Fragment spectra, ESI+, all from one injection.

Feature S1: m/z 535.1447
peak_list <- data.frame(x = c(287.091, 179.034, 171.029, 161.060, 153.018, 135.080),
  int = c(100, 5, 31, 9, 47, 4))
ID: The ion is C25H27O13+. Estimated probability 1.00. RT = 11.4 min.
Fragment ions: m/z 287.091 C16H15O5+ | m/z 179.034 C9H7O4+ | m/z 171.029 C7H7O5+ | m/z 161.060 C10H9O2+ | m/z 153.018 C7H5O4+ | m/z 135.080 C9H11O+

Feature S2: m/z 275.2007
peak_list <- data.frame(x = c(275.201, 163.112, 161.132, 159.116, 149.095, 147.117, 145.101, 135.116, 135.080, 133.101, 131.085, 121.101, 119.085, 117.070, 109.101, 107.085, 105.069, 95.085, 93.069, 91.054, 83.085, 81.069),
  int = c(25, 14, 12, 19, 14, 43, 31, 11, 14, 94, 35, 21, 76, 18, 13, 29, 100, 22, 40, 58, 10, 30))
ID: The ion is C18H27O2+. Class: Fatty Acyls. Estimated probability 1.00. RT = 11.5 min.
Fragment ions: m/z 275.201 C18H27O2+ precursor | m/z 163.112 C11H15O+ (loss of C7H12O) | m/z 161.132 C12H17+ (loss of C6H10O2) | m/z 159.116 C12H15+ (loss of C6H12O2) | m/z 149.095 C10H13O+ (loss of C8H14O) | m/z 147.117 C11H15+ (loss of C7H12O2) | m/z 145.101 C11H13+ (loss of C7H14O2) | m/z 135.116 C10H15+ (loss of C8H12O2) | m/z 135.080 C9H11O+ (loss of C9H16O) | m/z 133.101 C10H13+ (loss of C8H14O2) | m/z 131.085 C10H11+ (loss of C8H16O2) | m/z 121.101 C9H13+ (loss of C9H14O2) | m/z 119.085 C9H11+ (loss of C9H16O2) | m/z 117.070 C9H9+ (loss of C9H18O2) | m/z 109.101 C8H13+ (loss of C10H14O2) | m/z 107.085 C8H11+ (loss of C10H16O2) | m/z 105.069 C8H9+ (loss of C10H18O2) | m/z 95.085 C7H11+ (loss of C11H16O2) | m/z 93.069 C7H9+ (loss of C11H18O2) | m/z 91.054 C7H7+ (loss of C11H20O2) | m/z 83.085 C6H11+ (loss of C12H16O2) | m/z 81.069 C6H9+ (loss of C12H18O2)

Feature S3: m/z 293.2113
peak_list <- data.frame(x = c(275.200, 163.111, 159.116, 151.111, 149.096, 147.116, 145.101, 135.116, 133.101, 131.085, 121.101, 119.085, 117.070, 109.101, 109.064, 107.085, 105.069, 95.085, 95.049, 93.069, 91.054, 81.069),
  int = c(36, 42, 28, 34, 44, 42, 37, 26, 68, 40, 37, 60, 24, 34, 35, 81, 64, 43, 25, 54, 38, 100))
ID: The ion is C18H29O3+. Estimated probability 1.00. RT = 11.5 min.
Fragment ions: m/z 275.200 C18H27O2+ (loss of H2O) | m/z 163.111 C11H15O+ (loss of C7H14O2) | m/z 159.116 C12H15+ (loss of C6H14O3) | m/z 151.111 C10H15O+ (loss of C8H14O2) | m/z 149.096 C10H13O+ (loss of C8H16O2) | m/z 147.116 C11H15+ (loss of C7H14O3) | m/z 145.101 C11H13+ (loss of C7H16O3) | m/z 135.116 C10H15+ (loss of C8H14O3) | m/z 133.101 C10H13+ (loss of C8H16O3) | m/z 131.085 C10H11+ (loss of C8H18O3) | m/z 121.101 C9H13+ (loss of C9H16O3) | m/z 119.085 C9H11+ (loss of C9H18O3) | m/z 117.070 C9H9+ (loss of C9H20O3) | m/z 109.101 C8H13+ (loss of C10H16O3) | m/z 109.064 C7H9O+ (loss of C11H20O2) | m/z 107.085 C8H11+ (loss of C10H18O3) | m/z 105.069 C8H9+ (loss of C10H20O3) | m/z 95.085 C7H11+ (loss of C11H18O3) | m/z 95.049 C6H7O+ (loss of C12H22O2) | m/z 93.069 C7H9+ | m/z 91.054 C7H7+ | m/z 81.069 C6H9+

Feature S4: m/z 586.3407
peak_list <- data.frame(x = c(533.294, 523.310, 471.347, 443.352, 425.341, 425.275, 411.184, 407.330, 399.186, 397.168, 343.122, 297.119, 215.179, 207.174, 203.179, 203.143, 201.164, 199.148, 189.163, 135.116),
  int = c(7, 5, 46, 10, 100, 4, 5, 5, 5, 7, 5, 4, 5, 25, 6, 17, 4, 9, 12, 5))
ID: C30H52NO8S+; most likely C30H48O8S as [M+NH4]+. No structure assigned. Estimated probability 0.98. RT = 11.6 min.
Fragment ions: m/z 425.341 C29H45O2+ (loss of CH7NO6S) | m/z 407.330 C29H43O+ (loss of CH9NO7S) | m/z 215.179 C16H23+ | m/z 207.174 C14H23O+ | m/z 203.179 C15H23+ | m/z 203.143 C14H19O+ | m/z 199.148 C15H19+ | m/z 189.163 C14H21+ | m/z 135.116 C10H15+

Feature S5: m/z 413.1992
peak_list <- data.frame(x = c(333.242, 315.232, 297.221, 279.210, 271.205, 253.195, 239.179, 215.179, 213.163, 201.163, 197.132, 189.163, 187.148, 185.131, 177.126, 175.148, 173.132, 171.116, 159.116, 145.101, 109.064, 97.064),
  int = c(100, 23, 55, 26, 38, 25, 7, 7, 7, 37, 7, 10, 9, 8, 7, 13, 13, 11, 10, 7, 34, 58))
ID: C21H33O6S+; most likely C21H32O6S as [M+H]+. No structure assigned. Estimated probability 0.99. RT = 11.6 min.
Fragment ions: m/z 333.242 C21H33O3+ (loss of SO3) | m/z 315.232 C21H31O2+ (loss of H2O4S) | m/z 271.205 C19H27O+ (loss of C2H6O5S) | m/z 253.195 C19H25+ (loss of C2H8O6S) | m/z 239.179 C18H23+ (loss of C3H10O6S) | m/z 215.179 C16H23+ (loss of C5H10O6S) | m/z 213.163 C16H21+ | m/z 201.163 C15H21+ | m/z 197.132 C15H17+ | m/z 189.163 C14H21+ | m/z 187.148 C14H19+ | m/z 185.131 C14H17+ | m/z 177.126 C12H17O+ | m/z 175.148 C13H19+ | m/z 173.132 C13H17+ | m/z 171.116 C13H15+ | m/z 159.116 C12H15+ | m/z 145.101 C11H13+ | m/z 109.064 C7H9O+ | m/z 97.064 C6H9O+

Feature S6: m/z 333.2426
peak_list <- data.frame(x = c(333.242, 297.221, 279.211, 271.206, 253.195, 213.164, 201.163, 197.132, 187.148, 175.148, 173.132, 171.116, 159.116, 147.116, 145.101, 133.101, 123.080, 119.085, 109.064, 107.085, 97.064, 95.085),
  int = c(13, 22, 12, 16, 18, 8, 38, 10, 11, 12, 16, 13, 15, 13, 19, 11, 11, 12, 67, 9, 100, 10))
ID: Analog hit: testosterone acetate | CC(=O)OC1CCC2C3CCC4=CC(=O)CCC4(C)C3CCC12C | [M+H]+ | delta +2.0157 | +H2. So [M+H]+ of C21H32O3. Reads as two more hydrogens (a reduced form). The formula is firmer than the structure. May be an in-source fragment of S5. RT = 11.6 min.
Fragment ions: m/z 333.242 C21H33O3+ precursor | m/z 271.206 C19H27O+ (loss of C2H6O2) | m/z 253.195 C19H25+ (loss of C2H8O3) | m/z 213.164 C16H21+ (loss of C5H12O3) | m/z 201.163 C15H21+ (loss of C6H12O3) | m/z 187.148 C14H19+ (loss of C7H14O3) | m/z 175.148 C13H19+ (loss of C8H14O3) | m/z 173.132 C13H17+ (loss of C8H16O3) | m/z 171.116 C13H15+ (loss of C8H18O3) | m/z 159.116 C12H15+ (loss of C9H18O3) | m/z 147.116 C11H15+ (loss of C10H18O3) | m/z 145.101 C11H13+ (loss of C10H20O3) | m/z 133.101 C10H13+ | m/z 123.080 C8H11O+ | m/z 119.085 C9H11+ | m/z 109.064 C7H9O+ | m/z 107.085 C8H11+ | m/z 97.064 C6H9O+ | m/z 95.085 C7H11+

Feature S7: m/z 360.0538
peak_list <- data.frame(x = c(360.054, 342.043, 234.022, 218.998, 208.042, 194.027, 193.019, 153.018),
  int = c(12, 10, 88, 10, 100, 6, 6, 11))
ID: C17H14NO6S+; most likely C17H13NO6S as [M+H]+. No structure assigned. Estimated probability 0.97. RT = 11.6 min.
Fragment ions: m/z 360.054 C17H14NO6S+ precursor | m/z 234.022 C11H8NO3S+ (loss of C6H6O3) | m/z 208.042 C10H10NO2S+ (loss of C7H4O4) | m/z 194.027 C9H8NO2S+ (loss of C8H6O4) | m/z 153.018 C7H5O4+

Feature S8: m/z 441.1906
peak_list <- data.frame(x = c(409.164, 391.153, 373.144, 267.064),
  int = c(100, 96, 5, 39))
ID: C25H29O7+; most likely C25H28O7 as [M+H]+. No structure assigned. Estimated probability 0.89. RT = 11.7 min.
Fragment ions: m/z 409.164 C24H25O6+ (loss of CH4O) | m/z 391.153 C24H23O5+ (loss of CH6O2) | m/z 267.064 C16H11O4+ (loss of C9H18O3)

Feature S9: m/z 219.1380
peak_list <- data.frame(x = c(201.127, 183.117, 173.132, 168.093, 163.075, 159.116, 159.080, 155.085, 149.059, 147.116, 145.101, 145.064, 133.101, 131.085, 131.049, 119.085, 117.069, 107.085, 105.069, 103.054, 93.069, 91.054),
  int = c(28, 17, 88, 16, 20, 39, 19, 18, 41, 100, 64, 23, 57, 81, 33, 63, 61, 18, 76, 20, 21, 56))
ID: The ion is C14H19O2+. Estimated probability 1.00. RT = 11.7 min.
Fragment ions: m/z 201.127 C14H17O+ (loss of H2O) | m/z 183.117 C14H15+ (loss of 2 H2O) | m/z 173.132 C13H17+ (loss of CH2O2) | m/z 168.093 C13H12+• | m/z 163.075 C10H11O2+ (loss of C4H8) | m/z 159.116 C12H15+ (loss of C2H4O2) | m/z 159.080 C11H11O+ (loss of C3H8O) | m/z 155.085 C12H11+ (loss of C2H8O2) | m/z 149.059 C9H9O2+ (loss of C5H10) | m/z 147.116 C11H15+ (loss of C3H4O2) | m/z 145.101 C11H13+ (loss of C3H6O2) | m/z 145.064 C10H9O+ (loss of C4H10O) | m/z 133.101 C10H13+ (loss of C4H6O2) | m/z 131.085 C10H11+ (loss of C4H8O2) | m/z 131.049 C9H7O+ (loss of C5H12O) | m/z 119.085 C9H11+ (loss of C5H8O2) | m/z 117.069 C9H9+ (loss of C5H10O2) | m/z 107.085 C8H11+ (loss of C6H8O2) | m/z 105.069 C8H9+ (loss of C6H10O2) | m/z 103.054 C8H7+ (loss of C6H12O2) | m/z 93.069 C7H9+ (loss of C7H10O2) | m/z 91.054 C7H7+ (loss of C7H12O2)

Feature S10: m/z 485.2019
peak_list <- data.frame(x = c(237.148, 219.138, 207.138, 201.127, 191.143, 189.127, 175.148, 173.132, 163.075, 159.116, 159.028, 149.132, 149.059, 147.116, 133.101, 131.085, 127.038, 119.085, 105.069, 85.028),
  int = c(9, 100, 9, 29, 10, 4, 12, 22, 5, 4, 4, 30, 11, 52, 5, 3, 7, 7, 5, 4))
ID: The ion is C23H33O11+. Estimated probability 0.93. RT = 11.7 min.
Fragment ions: m/z 237.148 C14H21O3+ | m/z 219.138 C14H19O2+ | m/z 207.138 C13H19O2+ | m/z 201.127 C14H17O+ | m/z 191.143 C13H19O+ | m/z 189.127 C13H17O+ | m/z 175.148 C13H19+ | m/z 173.132 C13H17+ | m/z 163.075 C10H11O2+ | m/z 149.132 C11H17+ | m/z 149.059 C9H9O2+ | m/z 147.116 C11H15+ | m/z 133.101 C10H13+ | m/z 127.038 C6H7O3+ | m/z 119.085 C9H11+ | m/z 105.069 C8H9+ | m/z 85.028 C4H5O2+

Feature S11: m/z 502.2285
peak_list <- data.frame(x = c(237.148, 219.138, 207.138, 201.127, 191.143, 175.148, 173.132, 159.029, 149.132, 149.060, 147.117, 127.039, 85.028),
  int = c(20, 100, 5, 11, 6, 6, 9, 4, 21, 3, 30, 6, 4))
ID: C23H36NO11+; most likely C23H32O11 as [M+NH4]+. No structure assigned. Estimated probability 0.98. RT = 11.7 min.
Fragment ions: m/z 237.148 C14H21O3+ | m/z 219.138 C14H19O2+ | m/z 207.138 C13H19O2+ | m/z 201.127 C14H17O+ | m/z 191.143 C13H19O+ | m/z 175.148 C13H19+ | m/z 173.132 C13H17+ | m/z 149.132 C11H17+ | m/z 147.117 C11H15+ | m/z 127.039 C6H7O3+

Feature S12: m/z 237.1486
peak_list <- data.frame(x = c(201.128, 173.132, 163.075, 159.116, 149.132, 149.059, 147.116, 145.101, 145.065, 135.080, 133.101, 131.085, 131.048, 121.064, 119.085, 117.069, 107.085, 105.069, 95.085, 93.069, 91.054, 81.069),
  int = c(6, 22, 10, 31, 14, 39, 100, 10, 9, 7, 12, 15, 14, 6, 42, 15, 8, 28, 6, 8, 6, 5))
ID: C14H21O3+; most likely C14H20O3 as [M+H]+. No structure assigned. Estimated probability 0.91. RT = 11.7 min.
Fragment ions: m/z 201.128 C14H17O+ (loss of 2 H2O) | m/z 173.132 C13H17+ (loss of CH2O2 + H2O) | m/z 163.075 C10H11O2+ (loss of C4H10O) | m/z 159.116 C12H15+ (loss of C2H6O3) | m/z 149.132 C11H17+ (loss of C3H4O3) | m/z 149.059 C9H9O2+ (loss of C5H12O) | m/z 147.116 C11H15+ (loss of C3H6O3) | m/z 145.101 C11H13+ (loss of C3H8O3) | m/z 135.080 C9H11O+ (loss of C5H10O2) | m/z 133.101 C10H13+ (loss of C4H8O3) | m/z 131.085 C10H11+ (loss of C4H10O3) | m/z 121.064 C8H9O+ (loss of C6H12O2) | m/z 119.085 C9H11+ (loss of C5H10O3) | m/z 117.069 C9H9+ (loss of C5H12O3) | m/z 107.085 C8H11+ (loss of C6H10O3) | m/z 105.069 C8H9+ (loss of C6H12O3) | m/z 95.085 C7H11+ (loss of C7H10O3) | m/z 93.069 C7H9+ (loss of C7H12O3) | m/z 91.054 C7H7+ (loss of C7H14O3) | m/z 81.069 C6H9+ (loss of C8H12O3)

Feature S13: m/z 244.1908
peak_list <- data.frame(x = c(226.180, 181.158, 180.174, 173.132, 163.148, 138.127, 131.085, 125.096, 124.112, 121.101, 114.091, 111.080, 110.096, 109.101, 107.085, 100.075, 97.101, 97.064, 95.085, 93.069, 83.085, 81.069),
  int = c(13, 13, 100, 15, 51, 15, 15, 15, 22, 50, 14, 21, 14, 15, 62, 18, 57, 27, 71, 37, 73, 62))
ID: The ion is C13H26NO3+. Estimated probability 1.00. RT = 11.9 min.
Fragment ions: m/z 226.180 C13H24NO2+ (loss of H2O) | m/z 181.158 C12H21O+ (loss of CH5NO2) | m/z 180.174 C12H22N+ (loss of CH2O2 + H2O) | m/z 173.132 C13H17+ (loss of H9NO3) | m/z 163.148 C12H19+ (loss of CH7NO3) | m/z 138.127 C9H16N+ (loss of C4H10O3) | m/z 131.085 C10H11+ (loss of C3H15NO3) | m/z 125.096 C8H13O+ (loss of C5H13NO2) | m/z 124.112 C8H14N+ (loss of C5H12O3) | m/z 121.101 C9H13+ (loss of C4H13NO3) | m/z 114.091 C6H12NO+ (loss of C7H14O2) | m/z 111.080 C7H11O+ (loss of C6H15NO2) | m/z 110.096 C7H12N+ (loss of C6H14O3) | m/z 109.101 C8H13+ (loss of C5H13NO3) | m/z 107.085 C8H11+ (loss of C5H15NO3) | m/z 100.075 C5H10NO+ (loss of C8H16O2) | m/z 97.101 C7H13+ (loss of C6H13NO3) | m/z 97.064 C6H9O+ (loss of C7H17NO2) | m/z 95.085 C7H11+ (loss of C6H15NO3) | m/z 93.069 C7H9+ (loss of C6H17NO3) | m/z 83.085 C6H11+ (loss of C7H15NO3) | m/z 81.069 C6H9+ (loss of C7H17NO3)

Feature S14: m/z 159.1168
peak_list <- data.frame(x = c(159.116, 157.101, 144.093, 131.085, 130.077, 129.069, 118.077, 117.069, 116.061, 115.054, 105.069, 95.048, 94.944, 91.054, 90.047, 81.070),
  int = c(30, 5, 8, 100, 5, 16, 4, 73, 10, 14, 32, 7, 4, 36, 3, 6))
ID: The ion is C12H15+. Estimated probability 1.00. RT = 11.9 min.
Fragment ions: m/z 159.116 C12H15+ precursor | m/z 131.085 C10H11+ (loss of C2H4) | m/z 129.069 C10H9+ (loss of C2H6) | m/z 117.069 C9H9+ (loss of C3H6) | m/z 115.054 C9H7+ (loss of C3H8) | m/z 105.069 C8H9+ (loss of C4H6) | m/z 91.054 C7H7+ (loss of C5H8) | m/z 81.070 C6H9+ (loss of C6H6)

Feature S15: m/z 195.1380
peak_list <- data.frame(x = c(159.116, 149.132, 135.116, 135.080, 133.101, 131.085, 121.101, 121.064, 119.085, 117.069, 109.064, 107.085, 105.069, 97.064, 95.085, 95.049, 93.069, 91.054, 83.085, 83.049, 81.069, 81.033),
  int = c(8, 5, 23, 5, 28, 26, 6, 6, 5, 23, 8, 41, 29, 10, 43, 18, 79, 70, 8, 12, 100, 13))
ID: The ion is C12H19O2+. Estimated probability 1.00. RT = 11.9 min.
Fragment ions: m/z 159.116 C12H15+ (loss of 2 H2O) | m/z 149.132 C11H17+ (loss of CH2O2) | m/z 135.116 C10H15+ (loss of C2H4O2) | m/z 135.080 C9H11O+ (loss of C3H8O) | m/z 133.101 C10H13+ (loss of C2H6O2) | m/z 131.085 C10H11+ (loss of C2H8O2) | m/z 121.101 C9H13+ (loss of C3H6O2) | m/z 121.064 C8H9O+ (loss of C4H10O) | m/z 119.085 C9H11+ (loss of C3H8O2) | m/z 117.069 C9H9+ (loss of C3H10O2) | m/z 109.064 C7H9O+ (loss of C5H10O) | m/z 107.085 C8H11+ (loss of C4H8O2) | m/z 105.069 C8H9+ (loss of C4H10O2) | m/z 97.064 C6H9O+ (loss of C6H10O) | m/z 95.085 C7H11+ (loss of C5H8O2) | m/z 95.049 C6H7O+ (loss of C6H12O) | m/z 93.069 C7H9+ (loss of C5H10O2) | m/z 91.054 C7H7+ (loss of C5H12O2) | m/z 83.085 C6H11+ (loss of C6H8O2) | m/z 83.049 C5H7O+ (loss of C7H12O) | m/z 81.069 C6H9+ (loss of C6H10O2) | m/z 81.033 C5H5O+ (loss of C7H14O)

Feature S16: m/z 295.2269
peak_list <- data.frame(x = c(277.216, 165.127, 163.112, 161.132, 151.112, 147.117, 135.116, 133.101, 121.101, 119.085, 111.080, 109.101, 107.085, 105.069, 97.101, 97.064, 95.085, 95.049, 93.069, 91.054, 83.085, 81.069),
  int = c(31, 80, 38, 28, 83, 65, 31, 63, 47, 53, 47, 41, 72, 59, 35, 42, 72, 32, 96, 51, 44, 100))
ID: The ion is C18H31O3+. Estimated probability 1.00. RT = 11.9 min.
Fragment ions: m/z 277.216 C18H29O2+ (loss of H2O) | m/z 165.127 C11H17O+ (loss of C7H14O2) | m/z 163.112 C11H15O+ (loss of C7H16O2) | m/z 161.132 C12H17+ (loss of C6H14O3) | m/z 151.112 C10H15O+ (loss of C8H16O2) | m/z 147.117 C11H15+ (loss of C7H16O3) | m/z 135.116 C10H15+ (loss of C8H16O3) | m/z 133.101 C10H13+ (loss of C8H18O3) | m/z 121.101 C9H13+ (loss of C9H18O3) | m/z 119.085 C9H11+ (loss of C9H20O3) | m/z 111.080 C7H11O+ (loss of C11H20O2) | m/z 109.101 C8H13+ (loss of C10H18O3) | m/z 107.085 C8H11+ (loss of C10H20O3) | m/z 105.069 C8H9+ (loss of C10H22O3) | m/z 97.101 C7H13+ (loss of C11H18O3) | m/z 97.064 C6H9O+ (loss of C12H22O2) | m/z 95.085 C7H11+ | m/z 95.049 C6H7O+ | m/z 93.069 C7H9+ | m/z 91.054 C7H7+ | m/z 83.085 C6H11+ | m/z 81.069 C6H9+

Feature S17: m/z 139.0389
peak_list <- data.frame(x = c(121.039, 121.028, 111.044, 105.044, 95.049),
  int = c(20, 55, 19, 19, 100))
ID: C7H7O3+; most likely C7H6O3 as [M+H]+. No structure assigned. Estimated probability 1.00. RT = 12.0 min.
Possible structures for C7H6O3 [M+H]+ (probability): 4-Hydroxybenzoic acid, O=C(O)c1ccc(O)cc1, p=20% | 3-hydroxybenzoic acid, O=C(O)c1cccc(O)c1, p=12% | Salicylic acid, O=C(O)c1ccccc1O, p=3% | none of these, p=65%
Fragment ions: m/z 121.028 C7H5O2+ (loss of H2O) | m/z 111.044 C6H7O2+ (loss of CO) | m/z 95.049 C6H7O+ (loss of CO2)

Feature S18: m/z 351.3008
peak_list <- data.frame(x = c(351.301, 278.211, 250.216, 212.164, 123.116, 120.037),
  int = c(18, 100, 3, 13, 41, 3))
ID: C21H39N2O2+; most likely C21H38N2O2 as [M+H]+. No structure assigned. Estimated probability 0.94. RT = 12.1 min.
Possible structures for C21H38N2O2 [M+H]+ (probability): CCCCCCCCC1CC(=O)N(C2CC(C)(C)NC(C)(C)C2)C1=O, p=23% | CCC1C(=O)N(C2CC(C)(C)NC(C)(C)C2)C(=O)C1C(C)(CC)CC, p=5% | CCC(C)(C)CC1C(=O)N(C2CC(C)(C)NC(C)(C)C2)C(=O)C1(C)C, p=4% | none of these, p=68%
Fragment ions: m/z 351.301 C21H39N2O2+ precursor | m/z 278.211 C17H28NO2+ (loss of C4H11N) | m/z 212.164 C12H22NO2+ (loss of C9H17N) | m/z 123.116 C9H15+

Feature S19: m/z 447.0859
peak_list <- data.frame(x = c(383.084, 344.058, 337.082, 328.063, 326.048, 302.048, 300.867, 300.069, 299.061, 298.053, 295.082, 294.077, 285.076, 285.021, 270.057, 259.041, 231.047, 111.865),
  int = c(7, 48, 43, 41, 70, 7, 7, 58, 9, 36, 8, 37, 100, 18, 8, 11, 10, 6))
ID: No confident match or formula. RT = 12.1 min

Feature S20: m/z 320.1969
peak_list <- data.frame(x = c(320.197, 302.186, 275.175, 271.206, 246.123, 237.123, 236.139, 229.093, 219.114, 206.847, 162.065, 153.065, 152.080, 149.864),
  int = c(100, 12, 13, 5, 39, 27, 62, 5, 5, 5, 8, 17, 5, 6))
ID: C17H26N3O3+; most likely C17H25N3O3 as [M+H]+. No structure assigned. Estimated probability 0.87. RT = 12.2 min.
Fragment ions: m/z 320.197 C17H26N3O3+ precursor | m/z 275.175 C16H23N2O2+ (loss of CH3NO) | m/z 246.123 C13H16N3O2+ (loss of C4H10O) | m/z 237.123 C12H17N2O3+ (loss of C5H9N) | m/z 236.139 C12H18N3O2+ (loss of C5H8O) | m/z 162.065 C8H8N3O+ (loss of C9H18O2) | m/z 153.065 C7H9N2O2+ (loss of C10H17NO)

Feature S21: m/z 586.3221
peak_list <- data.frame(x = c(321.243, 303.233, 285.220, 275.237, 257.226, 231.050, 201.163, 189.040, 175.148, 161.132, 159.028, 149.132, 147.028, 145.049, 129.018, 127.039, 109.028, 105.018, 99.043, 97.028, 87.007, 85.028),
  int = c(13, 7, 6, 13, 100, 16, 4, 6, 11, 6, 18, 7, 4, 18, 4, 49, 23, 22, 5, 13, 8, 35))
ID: C29H48NO11+; most likely C29H44O11 as [M+NH4]+. No structure assigned. Estimated probability 0.97. RT = 12.2 min.
Fragment ions: m/z 285.220 C20H29O+ | m/z 257.226 C19H29+ | m/z 231.050 C9H11O7+ | m/z 189.040 C7H9O6+ | m/z 175.148 C13H19+ | m/z 161.132 C12H17+ | m/z 159.028 C6H7O5+ | m/z 149.132 C11H17+ | m/z 145.049 C6H9O4+ | m/z 127.039 C6H7O3+ | m/z 109.028 C6H5O2+ | m/z 105.018 C3H5O4+ | m/z 99.043 C5H7O2+ | m/z 97.028 C5H5O2+ | m/z 87.007 C3H3O3+ | m/z 85.028 C4H5O2+

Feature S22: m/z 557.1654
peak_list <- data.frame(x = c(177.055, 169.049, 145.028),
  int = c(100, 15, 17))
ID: The ion is C28H29O12+. Class: Cinnamic acids and derivatives. Estimated probability 0.91. RT = 12.4 min.
Fragment ions: m/z 177.055 C10H9O3+ | m/z 169.049 C8H9O4+ | m/z 145.028 C9H5O2+

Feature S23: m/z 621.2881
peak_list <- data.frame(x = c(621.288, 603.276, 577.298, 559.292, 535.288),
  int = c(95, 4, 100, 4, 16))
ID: C30H46NaO12+; most likely C30H46O12 as [M+Na]+. No structure assigned. Estimated probability 0.95. RT = 12.4 min.
Fragment ions: m/z 621.288 C30H46NaO12+ precursor | m/z 577.298 C29H46NaO10+ (loss of CO2) | m/z 535.288 C29H43O9+ (loss of CH3NaO3)

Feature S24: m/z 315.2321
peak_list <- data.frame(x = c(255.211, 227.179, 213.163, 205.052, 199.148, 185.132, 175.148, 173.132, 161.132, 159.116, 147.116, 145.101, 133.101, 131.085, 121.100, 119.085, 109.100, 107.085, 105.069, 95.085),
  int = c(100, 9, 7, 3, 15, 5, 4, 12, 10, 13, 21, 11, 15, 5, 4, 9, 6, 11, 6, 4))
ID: The ion is C21H31O2+. Estimated probability 1.00. RT = 12.4 min.
Fragment ions: m/z 255.211 C19H27+ (loss of C2H4O2) | m/z 227.179 C17H23+ (loss of C4H8O2) | m/z 213.163 C16H21+ (loss of C5H10O2) | m/z 199.148 C15H19+ (loss of C6H12O2) | m/z 185.132 C14H17+ (loss of C7H14O2) | m/z 173.132 C13H17+ (loss of C8H14O2) | m/z 161.132 C12H17+ (loss of C9H14O2) | m/z 159.116 C12H15+ (loss of C9H16O2) | m/z 147.116 C11H15+ (loss of C10H16O2) | m/z 145.101 C11H13+ (loss of C10H18O2) | m/z 133.101 C10H13+ (loss of C11H18O2) | m/z 131.085 C10H11+ (loss of C11H20O2) | m/z 119.085 C9H11+ (loss of C12H20O2) | m/z 109.100 C8H13+ | m/z 107.085 C8H11+ | m/z 105.069 C8H9+

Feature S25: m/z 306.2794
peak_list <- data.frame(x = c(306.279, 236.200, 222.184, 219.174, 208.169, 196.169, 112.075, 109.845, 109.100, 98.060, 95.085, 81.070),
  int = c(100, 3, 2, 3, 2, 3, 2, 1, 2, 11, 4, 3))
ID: C20H36NO+; most likely C20H35NO as [M+H]+. No structure assigned. Estimated probability 0.96. RT = 12.5 min.
Fragment ions: m/z 306.279 C20H36NO+ precursor | m/z 236.200 C15H26NO+ (loss of C5H10) | m/z 222.184 C14H24NO+ (loss of C6H12) | m/z 219.174 C15H23O+ (loss of C5H13N) | m/z 208.169 C13H22NO+ (loss of C7H14) | m/z 196.169 C12H22NO+ (loss of C8H14) | m/z 112.075 C6H10NO+ (loss of C14H26) | m/z 109.100 C8H13+ (loss of C12H23NO) | m/z 98.060 C5H8NO+ | m/z 95.085 C7H11+ | m/z 81.070 C6H9+

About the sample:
Sample origin: Sorghum bicolor
Instrument: Orbitrap Fusion
Study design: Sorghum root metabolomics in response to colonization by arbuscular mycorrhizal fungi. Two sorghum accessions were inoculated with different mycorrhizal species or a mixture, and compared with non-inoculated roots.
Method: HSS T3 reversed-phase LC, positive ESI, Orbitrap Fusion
Material: root
Strain: accession PI29
Project: Sorghum Root Metabolomics
Accession: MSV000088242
